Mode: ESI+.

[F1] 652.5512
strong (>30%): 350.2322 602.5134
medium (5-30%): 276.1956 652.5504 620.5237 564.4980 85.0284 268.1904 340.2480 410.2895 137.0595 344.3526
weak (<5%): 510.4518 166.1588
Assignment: The ion is C39H74NO6+. RT = 622 s.
Peaks:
  85.0284 C4H5O2+
  137.0595 C8H9O2+
  268.1904 C15H26NO3+
  276.1956 C17H26NO2+
  340.2480 C19H34NO4+
  344.3526 C21H46NO2+
  350.2322 C20H32NO4+
  410.2895 C23H40NO5+
  564.4980 C35H66NO4+ (C4H8O2 lost)
  602.5134 C38H68NO4+ (CH6O2 lost)
  620.5237 C38H70NO5+ (CH4O lost)
  652.5504 C39H74NO6+ (precursor)

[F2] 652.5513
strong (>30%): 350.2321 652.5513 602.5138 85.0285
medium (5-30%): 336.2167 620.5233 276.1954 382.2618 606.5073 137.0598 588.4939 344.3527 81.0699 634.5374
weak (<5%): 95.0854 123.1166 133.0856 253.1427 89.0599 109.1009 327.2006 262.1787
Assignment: C39H74NO6+; most likely C39H73NO6 as [M+H]+. No structure assigned. RT = 633 s.
Peaks:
  81.0699 C6H9+
  85.0285 C4H5O2+
  95.0854 C7H11+
  123.1166 C9H15+
  137.0598 C8H9O2+
  253.1427 C14H21O4+
  276.1954 C17H26NO2+
  336.2167 C19H30NO4+
  344.3527 C21H46NO2+
  350.2321 C20H32NO4+
  602.5138 C38H68NO4+ (CH6O2 lost)
  606.5073 C37H68NO5+ (C2H6O lost)
  620.5233 C38H70NO5+ (CH4O lost)
  634.5374 C39H72NO5+ (H2O lost)
  652.5513 C39H74NO6+ (precursor)

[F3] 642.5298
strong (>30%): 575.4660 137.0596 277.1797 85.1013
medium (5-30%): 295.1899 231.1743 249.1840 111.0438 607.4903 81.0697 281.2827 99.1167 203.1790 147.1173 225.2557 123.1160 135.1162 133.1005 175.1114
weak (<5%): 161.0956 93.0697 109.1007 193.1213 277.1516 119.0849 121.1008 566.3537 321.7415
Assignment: C37H72NO7+; most likely C37H68O7 as [M+NH4]+. No structure assigned. RT = 637 s.
Peaks:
  81.0697 C6H9+
  85.1013 C6H13+
  93.0697 C7H9+
  99.1167 C7H15+
  109.1007 C8H13+
  111.0438 C6H7O2+
  123.1160 C9H15+
  133.1005 C10H13+
  135.1162 C10H15+
  137.0596 C8H9O2+
  147.1173 C11H15+
  161.0956 C11H13O+
  175.1114 C12H15O+
  193.1213 C12H17O2+
  203.1790 C15H23+
  231.1743 C16H23O+
  249.1840 C16H25O2+
  277.1797 C17H25O3+
  281.2827 C19H37O+
  295.1899 C17H27O4+
  575.4660 C36H63O5+ (CH9NO2 lost)
  607.4903 C37H67O6+ (H2O + NH3 lost)

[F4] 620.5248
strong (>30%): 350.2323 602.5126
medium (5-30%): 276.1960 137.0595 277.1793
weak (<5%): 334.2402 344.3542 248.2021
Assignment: C38H70NO5+; most likely C38H69NO5 as [M+H]+. No structure assigned. RT = 638 s.
Peaks:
  137.0595 C8H9O2+
  276.1960 C17H26NO2+
  277.1793 C17H25O3+
  344.3542 C21H46NO2+
  350.2323 C20H32NO4+
  602.5126 C38H68NO4+ (H2O lost)

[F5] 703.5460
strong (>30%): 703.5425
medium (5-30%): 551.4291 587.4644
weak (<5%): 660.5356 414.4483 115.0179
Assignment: Unknown. RT = 699 s

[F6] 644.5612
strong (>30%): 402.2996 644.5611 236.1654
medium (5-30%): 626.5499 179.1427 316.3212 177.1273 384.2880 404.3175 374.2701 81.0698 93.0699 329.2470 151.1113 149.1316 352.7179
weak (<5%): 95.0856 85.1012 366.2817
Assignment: Ion formula probably C41H74NO4+. Class: Steroids and steroid derivatives. RT = 708 s.
Peaks:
  81.0698 C6H9+
  85.1012 C6H13+
  93.0699 C7H9+
  95.0856 C7H11+
  149.1316 C11H17+
  151.1113 C10H15O+
  177.1273 C12H17O+
  179.1427 C12H19O+
  236.1654 C14H22NO2+
  316.3212 C19H42NO2+
  329.2470 C22H33O2+
  374.2701 C23H36NO3+
  402.2996 C25H40NO3+
  404.3175 C25H42NO3+
  626.5499 C41H72NO3+ (H2O lost)
  644.5611 C41H74NO4+ (precursor)

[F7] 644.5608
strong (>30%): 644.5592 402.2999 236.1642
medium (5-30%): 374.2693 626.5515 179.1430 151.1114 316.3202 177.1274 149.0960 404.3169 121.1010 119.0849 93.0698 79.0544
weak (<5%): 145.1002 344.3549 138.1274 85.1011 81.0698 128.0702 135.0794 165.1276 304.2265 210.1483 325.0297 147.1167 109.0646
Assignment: Ion formula probably C41H74NO4+. RT = 718 s.
Peaks:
  79.0544 C6H7+
  81.0698 C6H9+
  85.1011 C6H13+
  93.0698 C7H9+
  109.0646 C7H9O+
  119.0849 C9H11+
  121.1010 C9H13+
  128.0702 C6H10NO2+
  135.0794 C9H11O+
  138.1274 C9H16N+
  145.1002 C11H13+
  147.1167 C11H15+
  149.0960 C10H13O+
  151.1114 C10H15O+
  165.1276 C11H17O+
  177.1274 C12H17O+
  179.1430 C12H19O+
  210.1483 C12H20NO2+
  236.1642 C14H22NO2+
  304.2265 C19H30NO2+
  316.3202 C19H42NO2+
  374.2693 C23H36NO3+
  402.2999 C25H40NO3+
  404.3169 C25H42NO3+
  626.5515 C41H72NO3+ (H2O lost)
  644.5592 C41H74NO4+ (precursor)

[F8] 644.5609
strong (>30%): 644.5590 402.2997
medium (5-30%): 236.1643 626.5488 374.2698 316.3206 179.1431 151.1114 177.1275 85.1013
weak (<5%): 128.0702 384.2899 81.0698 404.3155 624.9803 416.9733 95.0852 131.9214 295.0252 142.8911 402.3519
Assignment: Ion formula probably C41H74NO4+. RT = 728 s.
Peaks:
  81.0698 C6H9+
  85.1013 C6H13+
  95.0852 C7H11+
  128.0702 C6H10NO2+
  151.1114 C10H15O+
  177.1275 C12H17O+
  179.1431 C12H19O+
  236.1643 C14H22NO2+
  316.3206 C19H42NO2+
  374.2698 C23H36NO3+
  402.2997 C25H40NO3+
  404.3155 C25H42NO3+
  626.5488 C41H72NO3+ (H2O lost)
  644.5590 C41H74NO4+ (precursor)

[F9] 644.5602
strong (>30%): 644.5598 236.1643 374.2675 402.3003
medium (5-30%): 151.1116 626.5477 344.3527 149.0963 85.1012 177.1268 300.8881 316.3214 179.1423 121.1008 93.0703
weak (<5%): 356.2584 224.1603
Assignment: Ion formula probably C41H74NO4+. RT = 734 s.
Peaks:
  85.1012 C6H13+
  93.0703 C7H9+
  121.1008 C9H13+
  149.0963 C10H13O+
  151.1116 C10H15O+
  177.1268 C12H17O+
  179.1423 C12H19O+
  236.1643 C14H22NO2+
  316.3214 C19H42NO2+
  344.3527 C21H46NO2+
  374.2675 C23H36NO3+
  402.3003 C25H40NO3+
  626.5477 C41H72NO3+ (H2O lost)
  644.5598 C41H74NO4+ (precursor)

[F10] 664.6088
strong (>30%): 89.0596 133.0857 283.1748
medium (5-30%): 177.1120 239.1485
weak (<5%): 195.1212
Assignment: Unassigned. RT = 737 s

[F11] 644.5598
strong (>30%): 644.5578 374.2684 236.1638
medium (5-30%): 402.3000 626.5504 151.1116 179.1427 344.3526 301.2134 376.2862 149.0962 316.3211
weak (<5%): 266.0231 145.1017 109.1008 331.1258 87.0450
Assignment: Ion formula probably C41H74NO4+. RT = 740 s.
Peaks:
  87.0450 C4H7O2+
  109.1008 C8H13+
  145.1017 C11H13+
  149.0962 C10H13O+
  151.1116 C10H15O+
  179.1427 C12H19O+
  236.1638 C14H22NO2+
  316.3211 C19H42NO2+
  344.3526 C21H46NO2+
  374.2684 C23H36NO3+
  376.2862 C23H38NO3+
  402.3000 C25H40NO3+
  626.5504 C41H72NO3+ (H2O lost)
  644.5578 C41H74NO4+ (precursor)

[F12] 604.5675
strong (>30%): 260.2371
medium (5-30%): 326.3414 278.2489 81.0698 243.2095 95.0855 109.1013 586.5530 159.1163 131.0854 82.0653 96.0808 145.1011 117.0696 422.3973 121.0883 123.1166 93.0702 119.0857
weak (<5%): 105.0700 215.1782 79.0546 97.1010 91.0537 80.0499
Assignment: Level 4: C39H73NO3 | [M+H]+. RT = 787 s.
Peaks:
  81.0698 C6H9+
  82.0653 C5H8N+
  93.0702 C7H9+
  95.0855 C7H11+
  96.0808 C6H10N+
  105.0700 C8H9+
  109.1013 C8H13+
  117.0696 C9H9+
  119.0857 C9H11+
  123.1166 C9H15+
  131.0854 C10H11+
  145.1011 C11H13+
  159.1163 C12H15+
  215.1782 C16H23+
  243.2095 C18H27+
  260.2371 C18H30N+
  278.2489 C18H32NO+
  326.3414 C21H44NO+
  422.3973 C27H52NO2+
  586.5530 C39H72NO2+ (H2O lost)

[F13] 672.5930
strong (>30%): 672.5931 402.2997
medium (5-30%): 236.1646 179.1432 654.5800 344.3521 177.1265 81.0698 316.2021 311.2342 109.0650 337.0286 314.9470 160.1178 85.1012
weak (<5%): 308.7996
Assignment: Ion formula probably C43H78NO4+. RT = 805 s.
Peaks:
  81.0698 C6H9+
  85.1012 C6H13+
  109.0650 C7H9O+
  177.1265 C12H17O+
  179.1432 C12H19O+
  236.1646 C14H22NO2+
  316.2021 C20H28O3+•
  344.3521 C21H46NO2+
  402.2997 C25H40NO3+
  654.5800 C43H76NO3+ (H2O lost)
  672.5931 C43H78NO4+ (precursor)

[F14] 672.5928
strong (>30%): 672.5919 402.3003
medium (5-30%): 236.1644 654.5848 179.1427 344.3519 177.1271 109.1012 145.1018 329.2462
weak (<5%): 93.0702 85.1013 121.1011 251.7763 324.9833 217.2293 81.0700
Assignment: Ion formula probably C43H78NO4+. RT = 820 s.
Peaks:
  81.0700 C6H9+
  85.1013 C6H13+
  93.0702 C7H9+
  109.1012 C8H13+
  121.1011 C9H13+
  145.1018 C11H13+
  177.1271 C12H17O+
  179.1427 C12H19O+
  236.1644 C14H22NO2+
  329.2462 C22H33O2+
  344.3519 C21H46NO2+
  402.3003 C25H40NO3+
  654.5848 C43H76NO3+ (H2O lost)
  672.5919 C43H78NO4+ (precursor)

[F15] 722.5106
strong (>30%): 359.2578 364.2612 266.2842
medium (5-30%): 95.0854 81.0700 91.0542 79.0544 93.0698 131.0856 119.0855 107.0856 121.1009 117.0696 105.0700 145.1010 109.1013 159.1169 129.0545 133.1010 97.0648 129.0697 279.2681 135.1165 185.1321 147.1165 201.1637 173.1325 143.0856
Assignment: The ion is C41H73NO7P+. Class: Glycerophospholipids. RT = 822 s.
Peaks:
  79.0544 C6H7+
  81.0700 C6H9+
  91.0542 C7H7+
  93.0698 C7H9+
  95.0854 C7H11+
  97.0648 C6H9O+
  105.0700 C8H9+
  107.0856 C8H11+
  109.1013 C8H13+
  117.0696 C9H9+
  119.0855 C9H11+
  121.1009 C9H13+
  129.0545 C6H9O3+
  129.0697 C10H9+
  131.0856 C10H11+
  133.1010 C10H13+
  135.1165 C10H15+
  143.0856 C11H11+
  145.1010 C11H13+
  147.1165 C11H15+
  159.1169 C12H15+
  173.1325 C13H17+
  185.1321 C14H17+
  201.1637 C15H21+
  266.2842 C18H36N+
  279.2681 C19H35O+
  359.2578 C23H35O3+

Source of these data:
Sample origin: Tunicata
Instrument: 6545 Q-TOF LC/MS
Preparation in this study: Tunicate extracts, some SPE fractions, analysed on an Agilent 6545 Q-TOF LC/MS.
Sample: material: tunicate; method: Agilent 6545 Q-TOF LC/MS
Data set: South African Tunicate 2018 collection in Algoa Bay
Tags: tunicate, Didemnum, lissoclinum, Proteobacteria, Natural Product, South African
